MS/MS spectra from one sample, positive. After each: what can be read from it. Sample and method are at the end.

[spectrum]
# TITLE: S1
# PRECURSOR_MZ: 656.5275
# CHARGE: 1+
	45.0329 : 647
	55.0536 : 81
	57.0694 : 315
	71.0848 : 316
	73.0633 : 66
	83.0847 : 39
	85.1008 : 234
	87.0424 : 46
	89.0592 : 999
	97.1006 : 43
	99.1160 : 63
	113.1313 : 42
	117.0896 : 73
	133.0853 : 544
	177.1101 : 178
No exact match. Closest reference: Polidocanol, CCCCCCCCCCCCOCCOCCOCCOCCOCCOCCOCCOCCOCCO ([M+NH4]+ 600.4681), shifted by +56.0626 (+C4H8). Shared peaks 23, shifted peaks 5. Likely C34H70O10, observed as [M+NH4]+. Suggests C4H8 more (longer chain). Retention time: 14.6 min.
Peak formulas, by exact mass: m/z 45.0329 C2H5O+ | m/z 55.0536 C4H7+ | m/z 57.0694 C4H9+ | m/z 71.0848 C5H11+ | m/z 83.0847 C6H11+ | m/z 85.1008 C6H13+ | m/z 97.1006 C7H13+ | m/z 99.1160 C7H15+

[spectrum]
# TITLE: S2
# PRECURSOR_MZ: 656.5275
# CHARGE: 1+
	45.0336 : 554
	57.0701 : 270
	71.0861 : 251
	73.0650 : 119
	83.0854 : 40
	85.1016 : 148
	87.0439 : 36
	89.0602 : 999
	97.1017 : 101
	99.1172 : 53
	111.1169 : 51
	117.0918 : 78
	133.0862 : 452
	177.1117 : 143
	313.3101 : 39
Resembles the [M+NH4]+ spectrum of Polidocanol (CCCCCCCCCCCCOCCOCCOCCOCCOCCOCCOCCOCCOCCO, m/z 600.4681); the precursor differs by +C4H8. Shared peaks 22, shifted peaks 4. Likely C34H70O10, observed as [M+NH4]+. Most simply C4H8 more (longer chain), position undetermined. Retention time: 14.7 min.
Peak formulas, by exact mass: m/z 45.0336 C2H5O+ | m/z 57.0701 C4H9+ | m/z 71.0861 C5H11+ | m/z 73.0650 C4H9O+ | m/z 83.0854 C6H11+ | m/z 85.1016 C6H13+ | m/z 87.0439 C4H7O2+ | m/z 97.1017 C7H13+ | m/z 99.1172 C7H15+ | m/z 111.1169 C8H15+ | m/z 117.0918 C6H13O2+ | m/z 313.3101 C20H41O2+

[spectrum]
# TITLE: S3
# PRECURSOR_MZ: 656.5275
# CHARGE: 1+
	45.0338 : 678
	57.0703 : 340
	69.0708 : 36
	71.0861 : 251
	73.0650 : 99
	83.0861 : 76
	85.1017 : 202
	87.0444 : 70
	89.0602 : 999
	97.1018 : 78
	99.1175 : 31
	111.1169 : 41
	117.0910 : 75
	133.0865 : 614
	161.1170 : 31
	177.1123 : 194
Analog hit: Polidocanol | CCCCCCCCCCCCOCCOCCOCCOCCOCCOCCOCCOCCOCCO | [M+NH4]+ | delta +56.0626 | +C4H8. 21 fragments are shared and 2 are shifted. Ion C34H74NO10+, neutral C34H70O10. Suggests C4H8 more (longer chain). Retention time: 14.7 min.
Peak formulas, by exact mass: m/z 45.0338 C2H5O+ | m/z 57.0703 C4H9+ | m/z 69.0708 C5H9+ | m/z 71.0861 C5H11+ | m/z 73.0650 C4H9O+ | m/z 83.0861 C6H11+ | m/z 85.1017 C6H13+ | m/z 87.0444 C4H7O2+ | m/z 97.1018 C7H13+ | m/z 99.1175 C7H15+ | m/z 111.1169 C8H15+ | m/z 117.0910 C6H13O2+ | m/z 161.1170 C8H17O3+

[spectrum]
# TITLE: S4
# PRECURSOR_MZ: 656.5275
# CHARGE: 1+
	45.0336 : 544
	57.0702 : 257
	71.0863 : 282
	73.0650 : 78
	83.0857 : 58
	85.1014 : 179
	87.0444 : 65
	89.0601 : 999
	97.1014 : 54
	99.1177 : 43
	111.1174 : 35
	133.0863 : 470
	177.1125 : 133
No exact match. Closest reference: Polidocanol, CCCCCCCCCCCCOCCOCCOCCOCCOCCOCCOCCOCCOCCO ([M+NH4]+ 600.4681), shifted by +56.0626 (+C4H8). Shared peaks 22, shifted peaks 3. Likely C34H70O10, observed as [M+NH4]+. Reads as C4H8 more (longer chain). Retention time: 14.7 min.
Peak formulas, by exact mass: m/z 45.0336 C2H5O+ | m/z 57.0702 C4H9+ | m/z 71.0863 C5H11+ | m/z 73.0650 C4H9O+ | m/z 83.0857 C6H11+ | m/z 85.1014 C6H13+ | m/z 87.0444 C4H7O2+ | m/z 97.1014 C7H13+ | m/z 99.1177 C7H15+ | m/z 111.1174 C8H15+

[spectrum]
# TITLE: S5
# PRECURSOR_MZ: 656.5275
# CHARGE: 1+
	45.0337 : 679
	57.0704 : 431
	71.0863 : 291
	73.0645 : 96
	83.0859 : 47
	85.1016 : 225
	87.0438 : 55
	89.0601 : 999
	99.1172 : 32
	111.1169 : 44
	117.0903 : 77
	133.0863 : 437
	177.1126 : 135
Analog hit: Polidocanol | CCCCCCCCCCCCOCCOCCOCCOCCOCCOCCOCCOCCOCCO | [M+NH4]+ | delta +56.0626 | +C4H8. 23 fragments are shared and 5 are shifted. Formula C34H70O10, [M+NH4]+. Most simply C4H8 more (longer chain), position undetermined. Retention time: 14.7 min.
Peak formulas, by exact mass: m/z 45.0337 C2H5O+ | m/z 57.0704 C4H9+ | m/z 71.0863 C5H11+ | m/z 73.0645 C4H9O+ | m/z 83.0859 C6H11+ | m/z 85.1016 C6H13+ | m/z 87.0438 C4H7O2+ | m/z 99.1172 C7H15+ | m/z 111.1169 C8H15+ | m/z 117.0903 C6H13O2+

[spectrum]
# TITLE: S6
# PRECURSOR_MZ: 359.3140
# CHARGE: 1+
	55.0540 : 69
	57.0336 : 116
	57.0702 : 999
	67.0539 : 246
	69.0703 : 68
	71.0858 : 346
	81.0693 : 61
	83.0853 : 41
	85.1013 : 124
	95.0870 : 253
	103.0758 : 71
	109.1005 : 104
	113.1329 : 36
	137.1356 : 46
C21H42O4, seen as [M+H]+: MG 18:0. The spectrum gives chain length, not branching or attachment site. Retention time: 14.7 min.
Peak formulas, by exact mass: m/z 55.0540 C4H7+ | m/z 57.0336 C3H5O+ | m/z 57.0702 C4H9+ | m/z 67.0539 C5H7+ | m/z 69.0703 C5H9+ | m/z 71.0858 C5H11+ | m/z 81.0693 C6H9+ | m/z 83.0853 C6H11+ | m/z 85.1013 C6H13+ | m/z 109.1005 C8H13+

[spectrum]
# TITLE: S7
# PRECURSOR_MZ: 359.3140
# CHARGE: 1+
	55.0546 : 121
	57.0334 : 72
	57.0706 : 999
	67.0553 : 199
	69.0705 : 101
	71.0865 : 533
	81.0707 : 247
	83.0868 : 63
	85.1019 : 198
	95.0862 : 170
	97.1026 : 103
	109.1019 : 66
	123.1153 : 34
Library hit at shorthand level: MG 18:0 | C21H42O4 | [M+H]+. Retention time: 14.8 min.
Peak formulas, by exact mass: m/z 55.0546 C4H7+ | m/z 57.0334 C3H5O+ | m/z 57.0706 C4H9+ | m/z 69.0705 C5H9+ | m/z 71.0865 C5H11+ | m/z 81.0707 C6H9+ | m/z 85.1019 C6H13+ | m/z 95.0862 C7H11+ | m/z 109.1019 C8H13+

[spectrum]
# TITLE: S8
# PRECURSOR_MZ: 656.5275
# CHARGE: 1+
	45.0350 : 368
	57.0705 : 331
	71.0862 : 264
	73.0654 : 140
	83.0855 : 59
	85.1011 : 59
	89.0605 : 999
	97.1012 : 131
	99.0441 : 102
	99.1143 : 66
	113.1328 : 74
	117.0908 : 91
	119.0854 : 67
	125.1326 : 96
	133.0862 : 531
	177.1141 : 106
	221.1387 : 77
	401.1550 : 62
C34H74NO10+; most likely C34H70O10 as [M+NH4]+. No structure assigned. Class: Organooxygen compounds. Confidence 0.93. Retention time: 14.8 min.
Ranked candidates for C34H70O10 [M+NH4]+: 0.46 CCCCCCCCCCCCCCCCOCCOCCOCCOCCOCCOCCOCCOCCOCCO | 0.54 other
Peak formulas, by exact mass: m/z 57.0705 C4H9+ | m/z 71.0862 C5H11+ | m/z 73.0654 C4H9O+ | m/z 83.0855 C6H11+ | m/z 85.1011 C6H13+ | m/z 97.1012 C7H13+ | m/z 99.0441 C5H7O2+ | m/z 113.1328 C8H17+ | m/z 117.0908 C6H13O2+ | m/z 119.0854 C9H11+ | m/z 125.1326 C9H17+

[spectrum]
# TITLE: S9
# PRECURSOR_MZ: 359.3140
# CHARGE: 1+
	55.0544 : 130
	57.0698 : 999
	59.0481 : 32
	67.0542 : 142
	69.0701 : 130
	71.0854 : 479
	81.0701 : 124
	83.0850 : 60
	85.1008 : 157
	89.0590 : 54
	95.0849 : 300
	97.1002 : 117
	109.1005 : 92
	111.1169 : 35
MG 18:0, C21H42O4, [M+H]+ (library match). Retention time: 14.8 min.
Peak formulas, by exact mass: m/z 55.0544 C4H7+ | m/z 57.0698 C4H9+ | m/z 67.0542 C5H7+ | m/z 69.0701 C5H9+ | m/z 71.0854 C5H11+ | m/z 81.0701 C6H9+ | m/z 83.0850 C6H11+ | m/z 85.1008 C6H13+ | m/z 95.0849 C7H11+ | m/z 109.1005 C8H13+ | m/z 111.1169 C8H15+

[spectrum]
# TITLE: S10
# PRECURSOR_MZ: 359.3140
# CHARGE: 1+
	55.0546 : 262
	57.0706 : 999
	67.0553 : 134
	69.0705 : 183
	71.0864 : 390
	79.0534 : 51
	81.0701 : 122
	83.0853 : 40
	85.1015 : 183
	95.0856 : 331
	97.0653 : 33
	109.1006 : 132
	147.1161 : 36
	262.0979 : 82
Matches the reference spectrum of MG 18:0: C21H42O4, ion [M+H]+. The spectrum gives chain length, not branching or attachment site. Retention time: 14.8 min.
Peak formulas, by exact mass: m/z 55.0546 C4H7+ | m/z 57.0706 C4H9+ | m/z 69.0705 C5H9+ | m/z 71.0864 C5H11+ | m/z 81.0701 C6H9+ | m/z 83.0853 C6H11+ | m/z 85.1015 C6H13+ | m/z 95.0856 C7H11+ | m/z 109.1006 C8H13+

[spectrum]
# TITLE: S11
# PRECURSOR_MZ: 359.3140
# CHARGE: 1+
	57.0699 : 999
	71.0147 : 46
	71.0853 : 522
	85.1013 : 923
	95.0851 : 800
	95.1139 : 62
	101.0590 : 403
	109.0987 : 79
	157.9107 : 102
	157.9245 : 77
[M+H]+ of MG 18:0, C21H42O4. Confidence 0.92. Retention time: 14.8 min.
Peak formulas, by exact mass: m/z 57.0699 C4H9+ | m/z 71.0853 C5H11+ | m/z 85.1013 C6H13+ | m/z 95.0851 C7H11+ | m/z 101.0590 C5H9O2+

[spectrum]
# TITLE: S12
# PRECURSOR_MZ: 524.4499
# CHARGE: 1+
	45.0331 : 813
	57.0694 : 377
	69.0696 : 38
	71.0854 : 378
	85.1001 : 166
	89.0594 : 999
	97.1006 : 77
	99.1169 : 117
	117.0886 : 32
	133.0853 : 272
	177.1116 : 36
C28H62NO7+; most likely C28H58O7 as [M+NH4]+. No structure assigned. Confidence 0.91. Retention time: 14.9 min.
Ranked candidates for C28H58O7 [M+NH4]+: 0.47 CCCCCCCCCCCCCCCCOCCOCCOCCOCCOCCOCCO | 0.53 other
Peak formulas, by exact mass: m/z 45.0331 C2H5O+ | m/z 57.0694 C4H9+ | m/z 71.0854 C5H11+ | m/z 97.1006 C7H13+ | m/z 99.1169 C7H15+

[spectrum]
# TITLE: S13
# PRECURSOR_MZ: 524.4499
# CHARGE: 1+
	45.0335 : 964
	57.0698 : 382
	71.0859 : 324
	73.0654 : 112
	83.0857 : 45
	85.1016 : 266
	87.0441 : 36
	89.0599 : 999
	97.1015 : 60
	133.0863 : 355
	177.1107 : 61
C28H62NO7+; most likely C28H58O7 as [M+NH4]+. No structure assigned. Confidence 0.91. Retention time: 14.9 min.
Ranked candidates for C28H58O7 [M+NH4]+: 0.47 CCCCCCCCCCCCCCCCOCCOCCOCCOCCOCCOCCO | 0.53 other
Peak formulas, by exact mass: m/z 45.0335 C2H5O+ | m/z 57.0698 C4H9+ | m/z 71.0859 C5H11+ | m/z 73.0654 C4H9O+ | m/z 83.0857 C6H11+ | m/z 85.1016 C6H13+ | m/z 97.1015 C7H13+

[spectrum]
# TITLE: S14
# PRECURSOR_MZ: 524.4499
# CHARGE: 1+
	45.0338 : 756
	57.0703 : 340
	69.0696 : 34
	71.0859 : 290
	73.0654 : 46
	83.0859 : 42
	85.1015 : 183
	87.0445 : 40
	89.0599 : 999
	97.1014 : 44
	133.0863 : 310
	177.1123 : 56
C28H62NO7+; most likely C28H58O7 as [M+NH4]+. No structure assigned. Confidence 0.91. Retention time: 14.9 min.
Ranked candidates for C28H58O7 [M+NH4]+: 0.47 CCCCCCCCCCCCCCCCOCCOCCOCCOCCOCCOCCO | 0.53 other
Peak formulas, by exact mass: m/z 45.0338 C2H5O+ | m/z 57.0703 C4H9+ | m/z 71.0859 C5H11+ | m/z 73.0654 C4H9O+ | m/z 83.0859 C6H11+ | m/z 85.1015 C6H13+ | m/z 97.1014 C7H13+

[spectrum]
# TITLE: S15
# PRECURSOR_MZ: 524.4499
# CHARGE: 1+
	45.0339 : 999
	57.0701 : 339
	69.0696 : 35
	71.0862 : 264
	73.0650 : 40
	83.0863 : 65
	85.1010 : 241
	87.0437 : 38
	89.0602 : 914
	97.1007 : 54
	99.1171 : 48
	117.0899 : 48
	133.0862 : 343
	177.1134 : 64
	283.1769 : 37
C28H62NO7+; most likely C28H58O7 as [M+NH4]+. No structure assigned. Confidence 0.91. Retention time: 14.9 min.
Ranked candidates for C28H58O7 [M+NH4]+: 0.47 CCCCCCCCCCCCCCCCOCCOCCOCCOCCOCCOCCO | 0.53 other
Peak formulas, by exact mass: m/z 45.0339 C2H5O+ | m/z 57.0701 C4H9+ | m/z 71.0862 C5H11+ | m/z 73.0650 C4H9O+ | m/z 83.0863 C6H11+ | m/z 85.1010 C6H13+ | m/z 97.1007 C7H13+ | m/z 99.1171 C7H15+

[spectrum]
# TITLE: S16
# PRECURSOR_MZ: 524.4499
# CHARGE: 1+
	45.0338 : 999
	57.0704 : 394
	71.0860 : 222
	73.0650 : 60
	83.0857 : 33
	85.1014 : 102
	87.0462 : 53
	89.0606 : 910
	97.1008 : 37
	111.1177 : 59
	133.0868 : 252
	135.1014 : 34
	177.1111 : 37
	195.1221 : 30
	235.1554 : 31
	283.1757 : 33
C28H62NO7+; most likely C28H58O7 as [M+NH4]+. No structure assigned. Confidence 0.91. Retention time: 15.0 min.
Ranked candidates for C28H58O7 [M+NH4]+: 0.47 CCCCCCCCCCCCCCCCOCCOCCOCCOCCOCCOCCO | 0.53 other
Peak formulas, by exact mass: m/z 45.0338 C2H5O+ | m/z 57.0704 C4H9+ | m/z 71.0860 C5H11+ | m/z 73.0650 C4H9O+ | m/z 85.1014 C6H13+ | m/z 111.1177 C8H15+

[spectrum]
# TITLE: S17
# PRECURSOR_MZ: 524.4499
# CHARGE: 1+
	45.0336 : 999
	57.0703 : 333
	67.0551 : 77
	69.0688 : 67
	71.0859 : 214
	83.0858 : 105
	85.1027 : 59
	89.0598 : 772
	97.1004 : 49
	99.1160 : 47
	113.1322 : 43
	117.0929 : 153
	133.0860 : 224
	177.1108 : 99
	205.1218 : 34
C28H62NO7+; most likely C28H58O7 as [M+NH4]+. No structure assigned. Confidence 0.90. Retention time: 15.0 min.
Ranked candidates for C28H58O7 [M+NH4]+: 0.47 CCCCCCCCCCCCCCCCOCCOCCOCCOCCOCCOCCO | 0.53 other
Peak formulas, by exact mass: m/z 45.0336 C2H5O+ | m/z 57.0703 C4H9+ | m/z 67.0551 C5H7+ | m/z 71.0859 C5H11+ | m/z 83.0858 C6H11+ | m/z 97.1004 C7H13+ | m/z 99.1160 C7H15+ | m/z 113.1322 C8H17+

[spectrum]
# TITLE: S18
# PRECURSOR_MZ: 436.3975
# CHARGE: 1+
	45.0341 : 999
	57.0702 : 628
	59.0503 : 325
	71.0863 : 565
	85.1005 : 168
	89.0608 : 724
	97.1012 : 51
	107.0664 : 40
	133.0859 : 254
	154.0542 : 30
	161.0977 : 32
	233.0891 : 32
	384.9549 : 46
C24H54NO5+; most likely C24H50O5 as [M+NH4]+. No structure assigned. Confidence 0.94. Retention time: 15.0 min.
Ranked candidates for C24H50O5 [M+NH4]+: 0.50 2-[2-[2-(2-hexadecoxyethoxy)ethoxy]ethoxy]ethanol, CCCCCCCCCCCCCCCCOCCOCCOCCOCCO | 0.50 other
Peak formulas, by exact mass: m/z 45.0341 C2H5O+ | m/z 57.0702 C4H9+ | m/z 71.0863 C5H11+ | m/z 85.1005 C6H13+ | m/z 97.1012 C7H13+

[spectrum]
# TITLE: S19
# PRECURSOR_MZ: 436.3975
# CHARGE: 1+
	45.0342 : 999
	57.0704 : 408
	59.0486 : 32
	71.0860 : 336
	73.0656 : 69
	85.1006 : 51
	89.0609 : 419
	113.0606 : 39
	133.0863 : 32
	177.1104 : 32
C24H54NO5+; most likely C24H50O5 as [M+NH4]+. No structure assigned. Class: Organooxygen compounds. Confidence 0.95. Retention time: 15.0 min.
Ranked candidates for C24H50O5 [M+NH4]+: 0.50 2-[2-[2-(2-hexadecoxyethoxy)ethoxy]ethoxy]ethanol, CCCCCCCCCCCCCCCCOCCOCCOCCOCCO | 0.50 other
Peak formulas, by exact mass: m/z 45.0342 C2H5O+ | m/z 57.0704 C4H9+ | m/z 71.0860 C5H11+ | m/z 73.0656 C4H9O+ | m/z 85.1006 C6H13+

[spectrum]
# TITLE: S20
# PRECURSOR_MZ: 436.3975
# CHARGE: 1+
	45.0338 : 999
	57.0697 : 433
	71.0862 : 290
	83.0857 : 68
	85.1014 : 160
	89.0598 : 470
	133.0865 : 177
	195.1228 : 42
C24H54NO5+; most likely C24H50O5 as [M+NH4]+. No structure assigned. Class: Organooxygen compounds. Confidence 0.95. Retention time: 15.1 min.
Ranked candidates for C24H50O5 [M+NH4]+: 0.50 2-[2-[2-(2-hexadecoxyethoxy)ethoxy]ethoxy]ethanol, CCCCCCCCCCCCCCCCOCCOCCOCCOCCO | 0.50 other
Peak formulas, by exact mass: m/z 45.0338 C2H5O+ | m/z 57.0697 C4H9+ | m/z 71.0862 C5H11+ | m/z 83.0857 C6H11+ | m/z 85.1014 C6H13+ | m/z 195.1228 C8H19O5+

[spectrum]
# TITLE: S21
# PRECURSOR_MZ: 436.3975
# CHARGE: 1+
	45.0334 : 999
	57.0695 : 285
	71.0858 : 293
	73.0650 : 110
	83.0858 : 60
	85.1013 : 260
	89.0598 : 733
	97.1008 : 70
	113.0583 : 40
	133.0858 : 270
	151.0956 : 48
C24H54NO5+; most likely C24H50O5 as [M+NH4]+. No structure assigned. Confidence 0.94. Retention time: 15.1 min.
Ranked candidates for C24H50O5 [M+NH4]+: 0.50 2-[2-[2-(2-hexadecoxyethoxy)ethoxy]ethoxy]ethanol, CCCCCCCCCCCCCCCCOCCOCCOCCOCCO | 0.50 other
Peak formulas, by exact mass: m/z 45.0334 C2H5O+ | m/z 57.0695 C4H9+ | m/z 71.0858 C5H11+ | m/z 73.0650 C4H9O+ | m/z 83.0858 C6H11+ | m/z 85.1013 C6H13+ | m/z 97.1008 C7H13+ | m/z 151.0956 C6H15O4+

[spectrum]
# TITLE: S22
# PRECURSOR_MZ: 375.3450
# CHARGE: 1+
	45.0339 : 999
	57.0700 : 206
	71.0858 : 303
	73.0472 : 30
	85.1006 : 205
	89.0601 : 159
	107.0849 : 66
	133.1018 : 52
C22H47O4+; most likely C22H46O4 as [M+H]+. No structure assigned. Confidence 0.76. Retention time: 15.1 min.
Ranked candidates for C22H46O4 [M+H]+: 0.44 2-[2-(2-hexadecoxyethoxy)ethoxy]ethanol, CCCCCCCCCCCCCCCCOCCOCCOCCO | 0.56 other
Peak formulas, by exact mass: m/z 45.0339 C2H5O+ | m/z 57.0700 C4H9+ | m/z 71.0858 C5H11+ | m/z 85.1006 C6H13+ | m/z 107.0849 C8H11+ | m/z 133.1018 C10H13+

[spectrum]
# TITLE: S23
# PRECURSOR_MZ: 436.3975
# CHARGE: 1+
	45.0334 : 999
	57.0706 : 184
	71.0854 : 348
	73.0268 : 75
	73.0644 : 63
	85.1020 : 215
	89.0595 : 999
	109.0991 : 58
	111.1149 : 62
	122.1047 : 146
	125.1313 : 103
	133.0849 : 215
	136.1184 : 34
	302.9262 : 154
C24H54NO5+; most likely C24H50O5 as [M+NH4]+. No structure assigned. Confidence 0.92. Retention time: 15.1 min.
Ranked candidates for C24H50O5 [M+NH4]+: 0.50 2-[2-[2-(2-hexadecoxyethoxy)ethoxy]ethoxy]ethanol, CCCCCCCCCCCCCCCCOCCOCCOCCOCCO | 0.50 other
Peak formulas, by exact mass: m/z 45.0334 C2H5O+ | m/z 57.0706 C4H9+ | m/z 71.0854 C5H11+ | m/z 73.0644 C4H9O+ | m/z 85.1020 C6H13+

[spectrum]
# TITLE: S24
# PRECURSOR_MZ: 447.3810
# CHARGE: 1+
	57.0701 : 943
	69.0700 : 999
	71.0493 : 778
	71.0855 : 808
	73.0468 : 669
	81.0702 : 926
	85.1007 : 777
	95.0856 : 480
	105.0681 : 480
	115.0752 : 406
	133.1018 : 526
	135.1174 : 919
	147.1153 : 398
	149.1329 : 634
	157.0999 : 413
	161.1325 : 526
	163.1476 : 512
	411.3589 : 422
Composition C29H51O3+; not identified further. Class: Steroids and steroid derivatives. Confidence 0.98. Retention time: 15.2 min.
Peak formulas, by exact mass: m/z 57.0701 C4H9+ | m/z 69.0700 C5H9+ | m/z 71.0493 C4H7O+ | m/z 71.0855 C5H11+ | m/z 81.0702 C6H9+ | m/z 85.1007 C6H13+ | m/z 95.0856 C7H11+ | m/z 115.0752 C6H11O2+ | m/z 133.1018 C10H13+ | m/z 135.1174 C10H15+ | m/z 149.1329 C11H17+ | m/z 161.1325 C12H17+ | m/z 163.1476 C12H19+

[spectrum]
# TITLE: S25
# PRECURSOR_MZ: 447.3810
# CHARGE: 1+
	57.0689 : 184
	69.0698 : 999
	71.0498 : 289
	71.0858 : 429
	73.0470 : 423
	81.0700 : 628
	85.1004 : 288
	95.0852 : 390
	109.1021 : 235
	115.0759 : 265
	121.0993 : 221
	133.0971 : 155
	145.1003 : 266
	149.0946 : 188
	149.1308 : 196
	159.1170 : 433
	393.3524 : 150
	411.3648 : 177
Composition C29H51O3+; not identified further. Confidence 0.97. Retention time: 15.2 min.
Peak formulas, by exact mass: m/z 69.0698 C5H9+ | m/z 71.0498 C4H7O+ | m/z 71.0858 C5H11+ | m/z 81.0700 C6H9+ | m/z 85.1004 C6H13+ | m/z 95.0852 C7H11+ | m/z 109.1021 C8H13+ | m/z 115.0759 C6H11O2+ | m/z 145.1003 C11H13+ | m/z 159.1170 C12H15+ | m/z 393.3524 C29H45+ (3 H2O lost)

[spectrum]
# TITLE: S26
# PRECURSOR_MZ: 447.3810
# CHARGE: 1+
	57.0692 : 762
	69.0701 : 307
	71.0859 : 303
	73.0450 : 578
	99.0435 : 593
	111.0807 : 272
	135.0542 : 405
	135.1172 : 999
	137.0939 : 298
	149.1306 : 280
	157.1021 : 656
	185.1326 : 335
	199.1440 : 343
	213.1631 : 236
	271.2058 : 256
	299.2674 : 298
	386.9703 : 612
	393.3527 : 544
Composition C29H51O3+; not identified further. Confidence 0.97. Retention time: 15.2 min.
Ranked candidates for C29H50O3 [M+H]+: 0.18 CC(C)CCCC(C)C1CCC2C3CCC4CC(OCC(=O)O)CCC4(C)C3CCC12C | 0.06 CC(=O)OC1CC2CCC3C(CCC4(C)C(C(C)CCCC(C)C)CCC34)C2(C)CC1O | 0.05 CC(=O)OC1CCC2C3CCC4(C)C(C(C)CCCC(C)C)CCC4C3CC(C)(O)C2C1 | 0.04 CC(=O)OC1CCC2CCC3C4CCC(C(C)CCCC(C)C)C4(C)CCC3C2(C)C1O | 0.67 other
Peak formulas, by exact mass: m/z 57.0692 C4H9+ | m/z 69.0701 C5H9+ | m/z 71.0859 C5H11+ | m/z 99.0435 C5H7O2+ | m/z 111.0807 C7H11O+ | m/z 135.1172 C10H15+ | m/z 157.1021 C12H13+ | m/z 185.1326 C14H17+ | m/z 213.1631 C16H21+ | m/z 393.3527 C29H45+ (3 H2O lost)

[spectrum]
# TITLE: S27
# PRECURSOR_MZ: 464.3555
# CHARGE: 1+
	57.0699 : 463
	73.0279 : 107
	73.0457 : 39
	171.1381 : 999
C24H46O7, seen as [M+NH4]+; assigned to Tetraethylene glycol di(2-ethylhexanoate), CCCCC(CC)C(=O)OCCOCCOCCOCCOC(=O)C(CC)CCCC. Confidence 0.91. Retention time: 15.4 min.
Ranked candidates for C24H46O7 [M+NH4]+: 0.91 Tetraethylene glycol di(2-ethylhexanoate), CCCCC(CC)C(=O)OCCOCCOCCOCCOC(=O)C(CC)CCCC | 0.09 other
Peak formulas, by exact mass: m/z 57.0699 C4H9+ (piece *CCCC) | m/z 73.0279 C3H5O2+ | m/z 171.1381 C10H19O2+ (piece *CCOC(=O)C(CC)CCCC)

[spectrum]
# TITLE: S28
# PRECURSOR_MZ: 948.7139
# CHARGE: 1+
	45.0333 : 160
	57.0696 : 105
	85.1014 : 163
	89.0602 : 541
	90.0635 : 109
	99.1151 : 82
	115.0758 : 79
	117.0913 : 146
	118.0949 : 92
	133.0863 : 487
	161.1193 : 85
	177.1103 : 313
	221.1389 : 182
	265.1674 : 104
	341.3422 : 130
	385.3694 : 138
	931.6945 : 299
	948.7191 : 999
C48H102NO16+; most likely C48H98O16 as [M+NH4]+. No structure assigned. Confidence 0.91. Retention time: 15.5 min.
Ranked candidates for C48H98O16 [M+NH4]+: 0.29 CCCCCCCCCCCCCCCCCCOCCOCCOCCOCCOCCOCCOCCOCCOCCOCCOCCOCCOCCOCCOCCO | 0.71 other
Peak formulas, by exact mass: m/z 45.0333 C2H5O+ | m/z 57.0696 C4H9+ | m/z 85.1014 C6H13+ | m/z 89.0602 C4H9O2+ | m/z 115.0758 C6H11O2+ | m/z 117.0913 C6H13O2+ | m/z 133.0863 C6H13O3+ | m/z 161.1193 C11H15N+• | m/z 221.1389 C10H21O5+ | m/z 265.1674 C15H23NO3+• | m/z 341.3422 C22H45O2+ | m/z 385.3694 C24H49O3+ | m/z 931.6945 C48H99O16+ (NH3 lost) | m/z 948.7191 precursor

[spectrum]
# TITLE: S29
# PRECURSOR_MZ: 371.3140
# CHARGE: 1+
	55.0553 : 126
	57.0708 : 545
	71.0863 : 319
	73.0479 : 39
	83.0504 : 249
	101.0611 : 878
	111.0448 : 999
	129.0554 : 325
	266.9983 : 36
Di(2-ethylhexyl) adipate, C22H42O4, [M+H]+, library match (level 2). SMILES CCCCC(CC)COC(=O)CCCCC(=O)OCC(CC)CCCC. Retention time: 15.5 min.
Peak formulas, by exact mass: m/z 57.0708 C4H9+ (piece *CCCC) | m/z 71.0863 C5H11+ | m/z 111.0448 C6H7O2+ | m/z 129.0554 C6H9O3+

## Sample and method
Organism or sample type: Sandwithia guyanensis
Instrument: 6520 Quadrupole Time-of-Flight LC/MS
Preparation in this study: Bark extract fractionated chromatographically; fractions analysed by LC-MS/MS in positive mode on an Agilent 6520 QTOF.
Material: bark
Fraction: F13
Project: Sandwithia guyanensis extract and fractions
MassIVE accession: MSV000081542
